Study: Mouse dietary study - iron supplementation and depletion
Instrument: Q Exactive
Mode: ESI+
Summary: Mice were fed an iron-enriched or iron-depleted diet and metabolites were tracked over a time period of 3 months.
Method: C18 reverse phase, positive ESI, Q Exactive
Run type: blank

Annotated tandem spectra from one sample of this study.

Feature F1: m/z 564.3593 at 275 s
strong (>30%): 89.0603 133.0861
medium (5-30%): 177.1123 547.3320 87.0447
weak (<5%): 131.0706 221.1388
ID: Level 2: dodecaethylene glycol | C24H50O13 | [M+NH4]+ | OCCOCCOCCOCCOCCOCCOCCOCCOCCOCCOCCOCCO. (Organic oxygen compounds / Organooxygen compounds).
Annotated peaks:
- 547.3320 C24H51O13+ (loss of NH3)
- 221.1388 C10H21O5+ (*CCOCCOCCOCCOCCO)
- 177.1123 C8H17O4+ (*CCOCCOCCOCCO)
- 133.0861 C6H13O3+ (*CCOCCOCCO)
- 131.0706 C6H11O3+
- 89.0603 C4H9O2+ (*CCOCCO)
- 87.0447 C4H7O2+

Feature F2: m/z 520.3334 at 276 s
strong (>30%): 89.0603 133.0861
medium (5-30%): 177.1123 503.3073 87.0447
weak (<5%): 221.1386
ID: undecaethylene glycol, C22H46O12, [M+NH4]+, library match (level 2). SMILES C(O)COCCOCCOCCOCCOCCOCCOCCOCCOCCOCCO. Belongs to Organic oxygen compounds / Organooxygen compounds.
Annotated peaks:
- 503.3073 C22H47O12+ (loss of NH3)
- 221.1386 C10H21O5+ (*CCOCCOCCOCCOCCO)
- 177.1123 C8H17O4+ (*CCOCCOCCOCCO)
- 133.0861 C6H13O3+ (*CCOCCOCCO)
- 89.0603 C4H9O2+ (*CCOCCO)
- 87.0447 C4H7O2+

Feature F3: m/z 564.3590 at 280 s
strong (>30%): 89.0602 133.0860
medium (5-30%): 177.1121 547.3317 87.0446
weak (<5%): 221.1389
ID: dodecaethylene glycol, C24H50O13, [M+NH4]+, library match (level 2). SMILES OCCOCCOCCOCCOCCOCCOCCOCCOCCOCCOCCOCCO No standard was run, so an isomer is possible. (Organooxygen compounds).
Annotated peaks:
- 547.3317 C24H51O13+ (loss of NH3)
- 221.1389 C10H21O5+ (*CCOCCOCCOCCOCCO)
- 177.1121 C8H17O4+ (*CCOCCOCCOCCO)
- 133.0860 C6H13O3+ (*CCOCCOCCO)
- 89.0602 C4H9O2+ (*CCOCCO)
- 87.0446 C4H7O2+

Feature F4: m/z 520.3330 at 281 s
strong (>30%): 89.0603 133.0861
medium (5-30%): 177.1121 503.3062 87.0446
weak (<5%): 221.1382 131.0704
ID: Level 2: undecaethylene glycol | C22H46O12 | [M+NH4]+ | OCCOCCOCCOCCOCCOCCOCCOCCOCCOCCOCCO. (Organooxygen compounds).
Annotated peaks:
- 503.3062 C22H47O12+ (loss of NH3)
- 221.1382 C10H21O5+ (*CCOCCOCCOCCOCCO)
- 177.1121 C8H17O4+ (*CCOCCOCCOCCO)
- 133.0861 C6H13O3+ (*CCOCCOCCO)
- 131.0704 C6H11O3+
- 89.0603 C4H9O2+ (*CCOCCO)
- 87.0446 C4H7O2+

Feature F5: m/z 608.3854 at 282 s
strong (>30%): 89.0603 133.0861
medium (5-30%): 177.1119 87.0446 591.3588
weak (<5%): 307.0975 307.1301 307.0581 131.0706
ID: [M+NH4]+ of C26H54O14. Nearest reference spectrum HO-PEG13-OH, OCCOCCOCCOCCOCCOCCOCCOCCOCCOCCOCCOCCOCCO; the fit is partial, so an isomer is as likely.
Annotated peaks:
- 177.1119 C8H17O4+
- 133.0861 C6H13O3+
- 89.0603 C4H9O2+
- 87.0446 C4H7O2+

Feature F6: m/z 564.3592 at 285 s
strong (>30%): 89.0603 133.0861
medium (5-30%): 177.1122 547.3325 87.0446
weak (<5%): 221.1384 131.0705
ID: C24H50O13, seen as [M+NH4]+. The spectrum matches dodecaethylene glycol, OCCOCCOCCOCCOCCOCCOCCOCCOCCOCCOCCOCCO (MSI level 2). (Organic oxygen compounds / Organooxygen compounds).
Annotated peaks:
- 547.3325 C24H51O13+ (loss of NH3)
- 221.1384 C10H21O5+ (*CCOCCOCCOCCOCCO)
- 177.1122 C8H17O4+ (*CCOCCOCCOCCO)
- 133.0861 C6H13O3+ (*CCOCCOCCO)
- 131.0705 C6H11O3+
- 89.0603 C4H9O2+ (*CCOCCO)
- 87.0446 C4H7O2+

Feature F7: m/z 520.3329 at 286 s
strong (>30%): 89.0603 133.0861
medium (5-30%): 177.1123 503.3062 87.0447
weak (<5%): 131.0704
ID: C22H46O12, seen as [M+NH4]+. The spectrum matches undecaethylene glycol, OCCOCCOCCOCCOCCOCCOCCOCCOCCOCCOCCO (MSI level 2). Class: Organic oxygen compounds > Organooxygen compounds.
Annotated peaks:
- 503.3062 C22H47O12+ (loss of NH3)
- 177.1123 C8H17O4+ (*CCOCCOCCOCCO)
- 133.0861 C6H13O3+ (*CCOCCOCCO)
- 131.0704 C6H11O3+
- 89.0603 C4H9O2+ (*CCOCCO)
- 87.0447 C4H7O2+

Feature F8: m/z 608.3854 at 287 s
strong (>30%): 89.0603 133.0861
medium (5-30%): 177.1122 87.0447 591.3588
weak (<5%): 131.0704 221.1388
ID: Formula C26H54O14, ion [M+NH4]+. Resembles HO-PEG13-OH (OCCOCCOCCOCCOCCOCCOCCOCCOCCOCCOCCOCCOCCO) but not peak for peak; possibly an isomer.
Annotated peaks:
- 221.1388 C10H21O5+
- 177.1122 C8H17O4+
- 133.0861 C6H13O3+
- 89.0603 C4H9O2+
- 87.0447 C4H7O2+

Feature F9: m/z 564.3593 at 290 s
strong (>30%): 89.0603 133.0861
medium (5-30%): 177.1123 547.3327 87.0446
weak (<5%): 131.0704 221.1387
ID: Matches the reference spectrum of dodecaethylene glycol. Formula C24H50O13, ion [M+NH4]+, structure OCCOCCOCCOCCOCCOCCOCCOCCOCCOCCOCCOCCO. Stereochemistry is not determined. (Organooxygen compounds).
Annotated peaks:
- 547.3327 C24H51O13+ (loss of NH3)
- 221.1387 C10H21O5+ (*CCOCCOCCOCCOCCO)
- 177.1123 C8H17O4+ (*CCOCCOCCOCCO)
- 133.0861 C6H13O3+ (*CCOCCOCCO)
- 131.0704 C6H11O3+
- 89.0603 C4H9O2+ (*CCOCCO)
- 87.0446 C4H7O2+

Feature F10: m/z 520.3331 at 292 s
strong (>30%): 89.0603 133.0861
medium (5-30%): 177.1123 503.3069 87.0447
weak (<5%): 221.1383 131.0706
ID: C22H46O12, seen as [M+NH4]+. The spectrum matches undecaethylene glycol, OCCOCCOCCOCCOCCOCCOCCOCCOCCOCCOCCO (MSI level 2). A positional isomer or stereoisomer could give the same spectrum. Belongs to Organic oxygen compounds > Organooxygen compounds.
Annotated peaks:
- 503.3069 C22H47O12+ (loss of NH3)
- 221.1383 C10H21O5+ (*CCOCCOCCOCCOCCO)
- 177.1123 C8H17O4+ (*CCOCCOCCOCCO)
- 133.0861 C6H13O3+ (*CCOCCOCCO)
- 131.0706 C6H11O3+
- 89.0603 C4H9O2+ (*CCOCCO)
- 87.0447 C4H7O2+

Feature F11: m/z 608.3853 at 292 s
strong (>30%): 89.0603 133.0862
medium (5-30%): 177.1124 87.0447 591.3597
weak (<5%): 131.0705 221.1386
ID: C26H54O14, [M+NH4]+: HO-PEG13-OH or an isomer (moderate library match). C(COCCOCCOCCOCCO)OCCOCCOCCOCCOCCOCCOCCOCCO.
Annotated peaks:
- 221.1386 C10H21O5+
- 177.1124 C8H17O4+
- 133.0862 C6H13O3+
- 89.0603 C4H9O2+
- 87.0447 C4H7O2+

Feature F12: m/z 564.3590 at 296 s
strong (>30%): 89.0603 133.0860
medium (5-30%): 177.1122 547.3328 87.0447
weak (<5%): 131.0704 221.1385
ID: [M+NH4]+, C24H50O13, C(COCCOCCOCCOCCO)OCCOCCOCCOCCOCCOCCOCCO, dodecaethylene glycol [level 2] A positional isomer or stereoisomer could give the same spectrum. Belongs to Organooxygen compounds.
Annotated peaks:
- 547.3328 C24H51O13+ (loss of NH3)
- 221.1385 C10H21O5+ (*CCOCCOCCOCCOCCO)
- 177.1122 C8H17O4+ (*CCOCCOCCOCCO)
- 133.0860 C6H13O3+ (*CCOCCOCCO)
- 131.0704 C6H11O3+
- 89.0603 C4H9O2+ (*CCOCCO)
- 87.0447 C4H7O2+

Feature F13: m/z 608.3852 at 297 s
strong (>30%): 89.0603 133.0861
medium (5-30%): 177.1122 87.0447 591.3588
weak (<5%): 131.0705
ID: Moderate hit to HO-PEG13-OH, OCCOCCOCCOCCOCCOCCOCCOCCOCCOCCOCCOCCOCCO; C26H54O14 as [M+NH4]+. The formula is firmer than the structure.
Annotated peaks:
- 177.1122 C8H17O4+
- 133.0861 C6H13O3+
- 89.0603 C4H9O2+
- 87.0447 C4H7O2+

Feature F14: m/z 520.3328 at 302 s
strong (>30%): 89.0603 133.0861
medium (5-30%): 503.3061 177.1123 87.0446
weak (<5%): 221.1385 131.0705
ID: Putatively undecaethylene glycol (C22H46O12, [M+NH4]+): OCCOCCOCCOCCOCCOCCOCCOCCOCCOCCOCCO. (Organic oxygen compounds > Organooxygen compounds).
Annotated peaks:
- 503.3061 C22H47O12+ (loss of NH3)
- 221.1385 C10H21O5+ (*CCOCCOCCOCCOCCO)
- 177.1123 C8H17O4+ (*CCOCCOCCOCCO)
- 133.0861 C6H13O3+ (*CCOCCOCCO)
- 131.0705 C6H11O3+
- 89.0603 C4H9O2+ (*CCOCCO)
- 87.0446 C4H7O2+

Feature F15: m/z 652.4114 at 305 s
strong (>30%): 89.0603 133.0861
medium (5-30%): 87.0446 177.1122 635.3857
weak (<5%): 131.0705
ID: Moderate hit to HO-PEG14-OH, OCCOCCOCCOCCOCCOCCOCCOCCOCCOCCOCCOCCOCCOCCO; C28H58O15 as [M+NH4]+. The formula is firmer than the structure.
Annotated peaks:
- 635.3857 C28H59O15+ (loss of NH3)
- 177.1122 C8H17O4+
- 133.0861 C6H13O3+
- 131.0705 C6H11O3+
- 89.0603 C4H9O2+
- 87.0446 C4H7O2+

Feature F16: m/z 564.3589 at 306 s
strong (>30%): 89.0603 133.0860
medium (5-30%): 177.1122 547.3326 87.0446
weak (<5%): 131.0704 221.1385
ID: Level 2: dodecaethylene glycol | C24H50O13 | [M+NH4]+ | OCCOCCOCCOCCOCCOCCOCCOCCOCCOCCOCCOCCO No standard was run, so an isomer is possible. Compound class: Organooxygen compounds.
Annotated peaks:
- 547.3326 C24H51O13+ (loss of NH3)
- 221.1385 C10H21O5+ (*CCOCCOCCOCCOCCO)
- 177.1122 C8H17O4+ (*CCOCCOCCOCCO)
- 133.0860 C6H13O3+ (*CCOCCOCCO)
- 131.0704 C6H11O3+
- 89.0603 C4H9O2+ (*CCOCCO)
- 87.0446 C4H7O2+

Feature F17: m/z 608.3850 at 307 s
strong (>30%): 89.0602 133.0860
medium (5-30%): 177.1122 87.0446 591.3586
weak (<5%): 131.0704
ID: Tentative: HO-PEG13-OH (C26H54O14, [M+NH4]+), OCCOCCOCCOCCOCCOCCOCCOCCOCCOCCOCCOCCOCCO, or a close isomer.
Annotated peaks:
- 177.1122 C8H17O4+
- 133.0860 C6H13O3+
- 89.0602 C4H9O2+
- 87.0446 C4H7O2+

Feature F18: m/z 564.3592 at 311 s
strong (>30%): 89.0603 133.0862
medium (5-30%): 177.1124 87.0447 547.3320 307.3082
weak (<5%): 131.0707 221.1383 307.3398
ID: Tentative: dodecaethylene glycol (C24H50O13, [M+NH4]+), C(COCCOCCOCCO)OCCOCCOCCOCCOCCOCCOCCOCCO, or a close isomer. (Organic oxygen compounds > Organooxygen compounds).
Annotated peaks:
- 547.3320 C24H51O13+ (loss of NH3)
- 221.1383 C10H21O5+
- 177.1124 C8H17O4+
- 133.0862 C6H13O3+
- 131.0707 C6H11O3+
- 89.0603 C4H9O2+
- 87.0447 C4H7O2+

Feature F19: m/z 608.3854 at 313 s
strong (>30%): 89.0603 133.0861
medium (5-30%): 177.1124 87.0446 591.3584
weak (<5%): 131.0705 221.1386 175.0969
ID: Tentative: HO-PEG13-OH (C26H54O14, [M+NH4]+), OCCOCCOCCOCCOCCOCCOCCOCCOCCOCCOCCOCCOCCO, or a close isomer.
Annotated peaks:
- 221.1386 C10H21O5+
- 177.1124 C8H17O4+
- 133.0861 C6H13O3+
- 89.0603 C4H9O2+
- 87.0446 C4H7O2+

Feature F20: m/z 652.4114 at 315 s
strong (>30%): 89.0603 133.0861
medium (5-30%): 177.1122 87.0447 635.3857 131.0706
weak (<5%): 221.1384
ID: C28H58O15, [M+NH4]+: HO-PEG14-OH or an isomer (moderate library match). C(COCCOCCO)OCCOCCOCCOCCOCCOCCOCCOCCOCCOCCOCCO.
Annotated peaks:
- 635.3857 C28H59O15+ (loss of NH3)
- 221.1384 C10H21O5+
- 177.1122 C8H17O4+
- 133.0861 C6H13O3+
- 131.0706 C6H11O3+
- 89.0603 C4H9O2+
- 87.0447 C4H7O2+

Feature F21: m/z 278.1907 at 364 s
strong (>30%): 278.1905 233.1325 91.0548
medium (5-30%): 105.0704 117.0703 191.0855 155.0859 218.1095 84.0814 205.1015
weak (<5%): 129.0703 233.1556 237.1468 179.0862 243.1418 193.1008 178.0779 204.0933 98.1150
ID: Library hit: Amitriptyline; C20H23N; [M+H]+; CN(C)CCC=C1c2ccccc2CCc2ccccc21. (Dibenzocycloheptenes).
Annotated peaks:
- 278.1905 precursor
- 233.1325 C18H17+ (loss of C2H7N)
- 218.1095 C17H14+•
- 205.1015 C16H13+ (*C=C1c2ccccc2CCc2ccccc21)
- 193.1008 C15H13+ (loss of C5H11N)
- 191.0855 C15H11+ (loss of C5H13N)
- 179.0862 C14H11+ (loss of C6H13N)
- 155.0859 C12H11+ (loss of C8H13N)
- 129.0703 C10H9+ (loss of C10H15N)
- 117.0703 C9H9+ (loss of C11H15N)
- 105.0704 C8H9+ (loss of C12H15N)
- 91.0548 C7H7+ benzyl/tropylium
- 84.0814 C5H10N+ (loss of C15H14)

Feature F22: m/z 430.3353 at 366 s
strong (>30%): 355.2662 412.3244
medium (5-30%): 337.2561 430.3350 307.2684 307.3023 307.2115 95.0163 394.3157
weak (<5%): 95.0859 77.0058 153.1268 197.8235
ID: Formula C24H47NO3S ([M+H]+), rings plus double bonds: 2. No structure assigned.
Annotated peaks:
- 430.3350 precursor
- 412.3244 C24H46NO2S+ (loss of H2O)
- 394.3157 C24H44NOS+ (loss of 2 H2O)
- 355.2662 C21H39O2S+ (loss of C3H9NO)
- 337.2561 C21H37OS+ (loss of C3H11NO2)
- 95.0859 C7H11+
- 95.0163 C2H7O2S+
- 77.0058 C2H5OS+
